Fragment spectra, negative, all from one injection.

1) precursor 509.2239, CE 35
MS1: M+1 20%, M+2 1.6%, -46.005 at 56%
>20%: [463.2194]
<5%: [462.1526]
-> The ion is C22H37O13-. Estimated probability 0.91. RT 2432 s.
Peaks: 463.2194 C21H35O11- (CH2O2 lost)

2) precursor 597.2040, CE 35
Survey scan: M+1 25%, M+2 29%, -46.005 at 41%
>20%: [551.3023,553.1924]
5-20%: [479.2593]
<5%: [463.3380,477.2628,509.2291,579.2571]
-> Unknown. RT 2009 s.

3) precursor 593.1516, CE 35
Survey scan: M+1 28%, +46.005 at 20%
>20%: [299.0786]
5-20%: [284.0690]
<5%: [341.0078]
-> The ion is C27H29O15-. Estimated probability 0.98. RT 2861 s.
Peaks: 284.0690 C16H12O5-•; 299.0786 C13H15O8-

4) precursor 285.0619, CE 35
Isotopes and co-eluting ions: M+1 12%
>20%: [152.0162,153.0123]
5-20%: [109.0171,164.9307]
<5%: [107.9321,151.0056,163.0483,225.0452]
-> Ion C10H13ClF3N2O2-; neutral C10H14ClF3N2O2, RDBE 3; structure open. RT 2109 s.
Peaks: 109.0171 C2H6ClN2O-; 163.0483 C6H6F3N2-

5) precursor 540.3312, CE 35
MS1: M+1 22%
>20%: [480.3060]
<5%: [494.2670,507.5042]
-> Best formula C31H42F3N5 as [M-H]-; not identified further. RT 5089 s.
Peaks: 480.3060 C29H38F2N4-•

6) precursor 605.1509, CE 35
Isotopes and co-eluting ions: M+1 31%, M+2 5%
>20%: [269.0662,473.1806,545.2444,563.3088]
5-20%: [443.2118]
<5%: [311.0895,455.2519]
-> The ion is C28H29O15-. Estimated probability 0.95. RT 4017 s.
Peaks: 269.0662 C12H13O7-; 473.1806 C25H29O9-

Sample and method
Listed for the study as a whole: Petroselinum crispum, blank sample
MS platform: LTQ-FT (Thermo Fisher Scientific)
Sample metadata: cultivar: Paramount; tissue: shoot; treatment: greenhouse grown, 34S labeled; organism: Petroselinum crispum
Project: LC-MS analysis of parsley
